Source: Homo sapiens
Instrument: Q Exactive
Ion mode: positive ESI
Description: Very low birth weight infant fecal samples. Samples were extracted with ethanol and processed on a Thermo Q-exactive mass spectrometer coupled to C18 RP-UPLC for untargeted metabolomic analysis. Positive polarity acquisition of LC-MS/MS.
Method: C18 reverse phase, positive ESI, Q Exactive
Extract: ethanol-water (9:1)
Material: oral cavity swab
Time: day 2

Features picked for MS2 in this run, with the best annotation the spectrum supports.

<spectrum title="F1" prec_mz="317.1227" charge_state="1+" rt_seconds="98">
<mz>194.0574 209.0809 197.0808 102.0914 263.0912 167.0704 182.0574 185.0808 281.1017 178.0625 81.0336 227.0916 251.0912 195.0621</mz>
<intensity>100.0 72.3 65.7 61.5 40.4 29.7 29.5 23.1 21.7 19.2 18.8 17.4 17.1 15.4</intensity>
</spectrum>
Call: Likely formula C14H20O8 ([M+H]+, ion C14H21O8+). Confidence 0.93.
Annotated peaks: 81.0336 = C5H5O+; 167.0704 = C9H11O3+; 178.0625 = C10H10O3+•; 182.0574 = C9H10O4+•; 185.0808 = C9H13O4+; 194.0574 = C10H10O4+•; 197.0808 = C10H13O4+; 209.0809 = C11H13O4+; 227.0916 = C11H15O5+ (C3H6O3 lost); 251.0912 = C13H15O5+ (CH6O3 lost); 263.0912 = C14H15O5+ (3 H2O lost); 281.1017 = C14H17O6+ (2 H2O lost)

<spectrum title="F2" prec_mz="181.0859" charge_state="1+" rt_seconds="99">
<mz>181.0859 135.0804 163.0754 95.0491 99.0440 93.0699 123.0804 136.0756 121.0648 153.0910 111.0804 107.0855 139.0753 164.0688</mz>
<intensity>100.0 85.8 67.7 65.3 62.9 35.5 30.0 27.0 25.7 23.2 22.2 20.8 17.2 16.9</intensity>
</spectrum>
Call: Ion formula C10H13O3+; adduct and structure open. Confidence 1.00.
Annotated peaks: 93.0699 = C7H9+ (C3H4O3 lost); 95.0491 = C6H7O+ (C4H6O2 lost); 99.0440 = C5H7O2+ (C5H6O lost); 107.0855 = C8H11+ (C2H2O3 lost); 111.0804 = C7H11O+ (C3H2O2 lost); 121.0648 = C8H9O+ (C2H4O2 lost); 139.0753 = C8H11O2+ (C2H2O lost); 153.0910 = C9H13O2+ (CO lost); 163.0754 = C10H11O2+ (H2O lost); 181.0859 = precursor

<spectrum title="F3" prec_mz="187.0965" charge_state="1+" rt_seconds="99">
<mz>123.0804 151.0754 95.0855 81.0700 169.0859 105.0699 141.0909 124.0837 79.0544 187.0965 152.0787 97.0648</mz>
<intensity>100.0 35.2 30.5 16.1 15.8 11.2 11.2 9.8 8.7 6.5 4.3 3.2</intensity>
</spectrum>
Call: Ion formula C9H15O4+; adduct and structure open. Confidence 1.00.
Annotated peaks: 79.0544 = C6H7+; 81.0700 = C6H9+; 95.0855 = C7H11+ (C2H4O4 lost); 105.0699 = C8H9+ (CH6O4 lost); 141.0909 = C8H13O2+ (CH2O2 lost); 151.0754 = C9H11O2+ (2 H2O lost); 169.0859 = C9H13O3+ (H2O lost); 187.0965 = precursor

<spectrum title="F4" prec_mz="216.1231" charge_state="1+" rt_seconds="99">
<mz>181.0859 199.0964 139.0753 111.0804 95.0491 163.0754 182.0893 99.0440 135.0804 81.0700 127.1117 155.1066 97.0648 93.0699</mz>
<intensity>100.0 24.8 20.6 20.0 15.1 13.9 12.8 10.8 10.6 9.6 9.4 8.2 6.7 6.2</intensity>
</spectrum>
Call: Ion formula C10H18NO4+; adduct and structure open. Possibly formed in the source. Confidence 1.00.
Annotated peaks: 81.0700 = C6H9+; 93.0699 = C7H9+; 95.0491 = C6H7O+; 97.0648 = C6H9O+; 99.0440 = C5H7O2+; 111.0804 = C7H11O+; 127.1117 = C8H15O+ (C2H3NO3 lost); 139.0753 = C8H11O2+ (C2H7NO2 lost); 155.1066 = C9H15O2+ (CH3NO2 lost); 163.0754 = C10H11O2+ (2 H2O + NH3 lost); 181.0859 = C10H13O3+ (H2O + NH3 lost); 199.0964 = C10H15O4+ (NH3 lost)

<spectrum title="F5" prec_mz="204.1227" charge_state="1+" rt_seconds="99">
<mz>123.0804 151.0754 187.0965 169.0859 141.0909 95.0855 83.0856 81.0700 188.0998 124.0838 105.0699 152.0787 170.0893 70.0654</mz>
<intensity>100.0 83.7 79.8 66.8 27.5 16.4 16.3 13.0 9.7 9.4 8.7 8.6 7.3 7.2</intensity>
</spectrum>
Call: Ion formula C9H18NO4+; adduct and structure open. Confidence 1.00.
Annotated peaks: 81.0700 = C6H9+; 83.0856 = C6H11+; 95.0855 = C7H11+; 105.0699 = C8H9+ (CH9NO4 lost); 141.0909 = C8H13O2+ (CH5NO2 lost); 151.0754 = C9H11O2+ (2 H2O + NH3 lost); 169.0859 = C9H13O3+ (H2O + NH3 lost); 187.0965 = C9H15O4+ (NH3 lost)

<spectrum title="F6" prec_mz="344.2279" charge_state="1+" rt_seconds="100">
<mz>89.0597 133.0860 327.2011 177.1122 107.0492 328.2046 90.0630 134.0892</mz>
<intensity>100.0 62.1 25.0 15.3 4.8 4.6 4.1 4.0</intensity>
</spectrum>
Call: heptaethylene glycol, OCCOCCOCCOCCOCCOCCOCCO; C14H30O8, [M+NH4]+. No standard was run. Class: Organooxygen compounds. Confidence 0.96.
Structure candidates for C14H30O8 [M+NH4]+, most likely first: 96% heptaethylene glycol, OCCOCCOCCOCCOCCOCCOCCO; 4% not listed
Annotated peaks: 89.0597 = C4H9O2+; 107.0492 = C7H7O+; 177.1122 = C8H17O4+; 327.2011 = C14H31O8+ (NH3 lost)

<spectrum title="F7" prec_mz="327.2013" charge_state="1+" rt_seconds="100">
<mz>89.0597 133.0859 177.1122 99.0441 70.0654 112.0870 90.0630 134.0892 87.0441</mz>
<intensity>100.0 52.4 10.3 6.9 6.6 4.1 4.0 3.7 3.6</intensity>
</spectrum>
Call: heptaethylene glycol, OCCOCCOCCOCCOCCOCCOCCO; C14H30O8, [M+H]+. No standard was run. Class: Organooxygen compounds. Confidence 0.99.
Structure candidates for C14H30O8 [M+H]+, most likely first: 99% heptaethylene glycol, OCCOCCOCCOCCOCCOCCOCCO; 1% not listed
Annotated peaks: 89.0597 = C4H9O2+; 99.0441 = C5H7O2+; 177.1122 = C8H17O4+

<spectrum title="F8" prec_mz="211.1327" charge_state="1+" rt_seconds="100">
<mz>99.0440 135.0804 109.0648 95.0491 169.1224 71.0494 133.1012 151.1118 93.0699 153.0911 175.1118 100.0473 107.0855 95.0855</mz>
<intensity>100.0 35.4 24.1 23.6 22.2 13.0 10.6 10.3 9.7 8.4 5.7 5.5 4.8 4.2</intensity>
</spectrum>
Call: Ion formula C12H19O3+; adduct and structure open. Confidence 1.00.
Annotated peaks: 71.0494 = C4H7O+; 93.0699 = C7H9+; 95.0491 = C6H7O+; 95.0855 = C7H11+; 99.0440 = C5H7O2+; 107.0855 = C8H11+; 109.0648 = C7H9O+; 151.1118 = C10H15O+ (C2H4O2 lost); 153.0911 = C9H13O2+ (C3H6O lost); 169.1224 = C10H17O2+ (C2H2O lost); 175.1118 = C12H15O+ (2 H2O lost)

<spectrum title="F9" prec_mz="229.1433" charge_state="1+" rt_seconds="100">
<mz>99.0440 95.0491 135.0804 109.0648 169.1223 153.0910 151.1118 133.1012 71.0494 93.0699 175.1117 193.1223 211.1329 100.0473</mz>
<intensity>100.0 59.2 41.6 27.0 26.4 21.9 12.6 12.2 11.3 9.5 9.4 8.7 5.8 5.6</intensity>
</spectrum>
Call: Likely formula C12H20O4 ([M+H]+, ion C12H21O4+). Confidence 0.96.
Annotated peaks: 71.0494 = C4H7O+; 93.0699 = C7H9+; 95.0491 = C6H7O+; 99.0440 = C5H7O2+; 109.0648 = C7H9O+; 151.1118 = C10H15O+ (C2H6O3 lost); 153.0910 = C9H13O2+ (C3H8O2 lost); 169.1223 = C10H17O2+ (C2H4O2 lost); 175.1117 = C12H15O+ (3 H2O lost); 193.1223 = C12H17O2+ (2 H2O lost); 211.1329 = C12H19O3+ (H2O lost)

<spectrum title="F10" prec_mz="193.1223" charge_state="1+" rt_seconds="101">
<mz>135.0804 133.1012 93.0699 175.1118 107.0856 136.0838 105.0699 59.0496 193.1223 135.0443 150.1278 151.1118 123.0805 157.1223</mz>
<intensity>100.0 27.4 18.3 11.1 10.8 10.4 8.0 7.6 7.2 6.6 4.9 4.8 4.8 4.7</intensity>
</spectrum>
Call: Ion formula C12H17O2+; adduct and structure open. Confidence 1.00.
Annotated peaks: 59.0496 = C3H7O+; 93.0699 = C7H9+; 105.0699 = C8H9+ (C4H8O2 lost); 107.0856 = C8H11+ (C4H6O2 lost); 135.0443 = C8H7O2+ (C4H10 lost); 151.1118 = C10H15O+ (C2H2O lost); 175.1118 = C12H15O+ (H2O lost); 193.1223 = precursor

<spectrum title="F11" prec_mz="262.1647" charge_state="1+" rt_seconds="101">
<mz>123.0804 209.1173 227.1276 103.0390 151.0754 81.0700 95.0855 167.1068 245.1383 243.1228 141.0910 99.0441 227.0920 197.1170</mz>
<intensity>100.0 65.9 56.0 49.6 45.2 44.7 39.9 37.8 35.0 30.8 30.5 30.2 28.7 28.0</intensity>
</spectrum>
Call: Ion formula C12H24NO5+; adduct and structure open. Confidence 1.00.
Annotated peaks: 81.0700 = C6H9+; 95.0855 = C7H11+; 99.0441 = C5H7O2+; 103.0390 = C4H7O3+; 141.0910 = C8H13O2+; 151.0754 = C9H11O2+; 167.1068 = C10H15O2+ (C2H9NO3 lost); 197.1170 = C11H17O3+ (CH7NO2 lost); 209.1173 = C12H17O3+ (2 H2O + NH3 lost); 227.1276 = C12H19O4+ (H2O + NH3 lost); 245.1383 = C12H21O5+ (NH3 lost)

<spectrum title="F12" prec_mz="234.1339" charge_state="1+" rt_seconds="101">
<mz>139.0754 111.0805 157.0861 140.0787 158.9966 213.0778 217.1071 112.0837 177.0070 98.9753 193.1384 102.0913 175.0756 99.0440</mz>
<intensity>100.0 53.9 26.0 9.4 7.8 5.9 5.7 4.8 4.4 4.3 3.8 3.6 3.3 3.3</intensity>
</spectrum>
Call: Likely formula C10H16O5 ([M+NH4]+, ion C10H20NO5+). Confidence 0.97.
Annotated peaks: 111.0805 = C7H11O+; 139.0754 = C8H11O2+ (C2H9NO3 lost); 157.0861 = C8H13O3+ (C2H7NO2 lost); 217.1071 = C10H17O5+ (NH3 lost)

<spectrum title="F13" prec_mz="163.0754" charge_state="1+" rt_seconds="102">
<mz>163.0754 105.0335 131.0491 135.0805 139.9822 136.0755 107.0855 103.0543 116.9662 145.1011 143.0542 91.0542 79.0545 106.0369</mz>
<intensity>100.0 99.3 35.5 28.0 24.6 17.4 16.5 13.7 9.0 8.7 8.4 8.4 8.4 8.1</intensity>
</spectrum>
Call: Likely formula C10H10O2 ([M+H]+, ion C10H11O2+). Confidence 0.90.
Structure candidates for C10H10O2 [M+H]+, most likely first: 25% Benzoylacetone, CC(=O)CC(=O)c1ccccc1; 14% 6-methyl-4,5-dihydroindene-1,3-dione, CC1=CC2=C(CC1)C(=O)CC2=O; 8% 2-methyl-3a,4-dihydroindene-1,3-dione, CC1C(=O)C2=CC=CCC2C1=O; 8% Allyl benzoate, C=CCOC(=O)c1ccccc1; 45% not listed
Annotated peaks: 79.0545 = C6H7+ (C4H4O2 lost); 91.0542 = C7H7+ (C3H4O2 lost); 103.0543 = C8H7+ (C2H4O2 lost); 105.0335 = C7H5O+ (C3H6O lost); 107.0855 = C8H11+ (C2O2 lost); 131.0491 = C9H7O+ (CH4O lost); 163.0754 = precursor

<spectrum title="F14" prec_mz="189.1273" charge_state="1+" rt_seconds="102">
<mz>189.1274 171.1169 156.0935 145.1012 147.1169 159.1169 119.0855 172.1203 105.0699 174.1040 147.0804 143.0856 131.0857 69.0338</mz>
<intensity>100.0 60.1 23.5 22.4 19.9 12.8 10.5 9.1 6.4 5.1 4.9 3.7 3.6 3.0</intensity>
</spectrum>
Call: Ion formula C13H17O+; adduct and structure open. Confidence 1.00.
Annotated peaks: 69.0338 = C4H5O+; 105.0699 = C8H9+ (C5H8O lost); 119.0855 = C9H11+ (C4H6O lost); 131.0857 = C10H11+ (C3H6O lost); 143.0856 = C11H11+ (C2H6O lost); 145.1012 = C11H13+ (C2H4O lost); 147.0804 = C10H11O+ (C3H6 lost); 147.1169 = C11H15+ (C2H2O lost); 156.0935 = C12H12+•; 159.1169 = C12H15+ (CH2O lost); 171.1169 = C13H15+ (H2O lost); 189.1274 = precursor

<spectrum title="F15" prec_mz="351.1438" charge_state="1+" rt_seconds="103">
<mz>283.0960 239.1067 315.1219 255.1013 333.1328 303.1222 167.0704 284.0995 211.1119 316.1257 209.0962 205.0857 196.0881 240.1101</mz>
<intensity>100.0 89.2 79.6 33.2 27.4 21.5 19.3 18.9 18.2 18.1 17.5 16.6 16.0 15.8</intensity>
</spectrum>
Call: Level 4: C18H23O7+.
Annotated peaks: 167.0704 = C9H11O3+; 196.0881 = C14H12O+•; 205.0857 = C12H13O3+; 209.0962 = C15H13O+; 211.1119 = C15H15O+; 239.1067 = C16H15O2+; 255.1013 = C16H15O3+ (C2H8O4 lost); 283.0960 = C17H15O4+ (CH8O3 lost); 303.1222 = C17H19O5+ (CH4O2 lost); 315.1219 = C18H19O5+ (2 H2O lost); 333.1328 = C18H21O6+ (H2O lost)

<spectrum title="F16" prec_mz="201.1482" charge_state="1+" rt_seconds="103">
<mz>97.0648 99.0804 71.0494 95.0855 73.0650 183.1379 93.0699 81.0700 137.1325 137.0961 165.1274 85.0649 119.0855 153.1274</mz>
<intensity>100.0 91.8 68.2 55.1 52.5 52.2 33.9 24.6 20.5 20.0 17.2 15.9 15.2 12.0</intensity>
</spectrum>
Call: Likely formula C11H20O3 ([M+H]+, ion C11H21O3+). Confidence 0.87.
Annotated peaks: 71.0494 = C4H7O+; 73.0650 = C4H9O+; 81.0700 = C6H9+; 85.0649 = C5H9O+; 93.0699 = C7H9+; 95.0855 = C7H11+; 97.0648 = C6H9O+; 99.0804 = C6H11O+; 119.0855 = C9H11+ (C2H10O3 lost); 137.0961 = C9H13O+ (C2H8O2 lost); 137.1325 = C10H17+ (CH2O2 + H2O lost); 153.1274 = C10H17O+ (CH4O2 lost); 165.1274 = C11H17O+ (2 H2O lost); 183.1379 = C11H19O2+ (H2O lost)

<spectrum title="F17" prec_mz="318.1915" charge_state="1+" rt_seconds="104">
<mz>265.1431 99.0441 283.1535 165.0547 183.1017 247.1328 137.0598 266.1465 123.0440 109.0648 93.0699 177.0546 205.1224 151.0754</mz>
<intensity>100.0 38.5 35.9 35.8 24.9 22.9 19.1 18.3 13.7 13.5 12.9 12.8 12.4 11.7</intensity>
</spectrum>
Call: Likely formula C15H24O6 ([M+NH4]+, ion C15H28NO6+). Confidence 0.95.
Annotated peaks: 93.0699 = C7H9+; 99.0441 = C5H7O2+; 109.0648 = C7H9O+; 123.0440 = C7H7O2+; 137.0598 = C8H9O2+; 151.0754 = C9H11O2+; 165.0547 = C9H9O3+; 183.1017 = C10H15O3+; 205.1224 = C13H17O2+; 247.1328 = C15H19O3+ (H9NO3 lost); 265.1431 = C15H21O4+ (2 H2O + NH3 lost); 283.1535 = C15H23O5+ (H2O + NH3 lost)

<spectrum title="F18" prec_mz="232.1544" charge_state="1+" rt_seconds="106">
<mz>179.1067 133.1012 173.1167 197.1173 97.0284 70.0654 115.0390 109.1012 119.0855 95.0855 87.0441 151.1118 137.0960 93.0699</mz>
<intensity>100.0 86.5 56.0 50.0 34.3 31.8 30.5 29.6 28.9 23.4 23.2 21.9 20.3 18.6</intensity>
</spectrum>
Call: Ion formula C11H22NO4+; adduct and structure open. Confidence 1.00.
Annotated peaks: 87.0441 = C4H7O2+; 93.0699 = C7H9+; 95.0855 = C7H11+; 97.0284 = C5H5O2+; 109.1012 = C8H13+; 115.0390 = C5H7O3+; 119.0855 = C9H11+; 137.0960 = C9H13O+ (C2H9NO3 lost); 151.1118 = C10H15O+ (CH7NO3 lost); 173.1167 = C9H17O3+ (C2H5NO lost); 179.1067 = C11H15O2+ (2 H2O + NH3 lost); 197.1173 = C11H17O3+ (H2O + NH3 lost)

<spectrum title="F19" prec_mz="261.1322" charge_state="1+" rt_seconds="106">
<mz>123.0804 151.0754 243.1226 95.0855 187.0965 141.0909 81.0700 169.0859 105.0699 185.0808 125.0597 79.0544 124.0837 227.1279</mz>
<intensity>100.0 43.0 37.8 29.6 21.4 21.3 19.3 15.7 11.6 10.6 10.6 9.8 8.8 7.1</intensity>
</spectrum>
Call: Likely formula C12H20O6 ([M+H]+, ion C12H21O6+). Confidence 0.81.
Annotated peaks: 79.0544 = C6H7+; 81.0700 = C6H9+; 95.0855 = C7H11+; 105.0699 = C8H9+; 125.0597 = C7H9O2+; 141.0909 = C8H13O2+; 151.0754 = C9H11O2+; 169.0859 = C9H13O3+ (C3H8O3 lost); 185.0808 = C9H13O4+ (C3H8O2 lost); 187.0965 = C9H15O4+ (C3H6O2 lost); 243.1226 = C12H19O5+ (H2O lost)

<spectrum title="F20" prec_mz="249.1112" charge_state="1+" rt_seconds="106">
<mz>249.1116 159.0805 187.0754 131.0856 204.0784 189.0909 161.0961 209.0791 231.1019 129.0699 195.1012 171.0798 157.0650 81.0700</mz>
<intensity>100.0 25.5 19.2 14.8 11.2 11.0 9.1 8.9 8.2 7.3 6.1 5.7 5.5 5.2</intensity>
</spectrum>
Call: Ion formula C14H17O4+; adduct and structure open. Confidence 1.00.
Annotated peaks: 81.0700 = C6H9+; 129.0699 = C10H9+; 131.0856 = C10H11+; 157.0650 = C11H9O+ (C3H8O3 lost); 159.0805 = C11H11O+ (C3H6O3 lost); 161.0961 = C11H13O+ (C3H4O3 lost); 171.0798 = C12H11O+ (C2H6O3 lost); 187.0754 = C12H11O2+ (C2H6O2 lost); 189.0909 = C12H13O2+ (C2H4O2 lost); 195.1012 = C11H15O3+ (C3H2O lost); 204.0784 = C12H12O3+•; 231.1019 = C14H15O3+ (H2O lost); 249.1116 = precursor
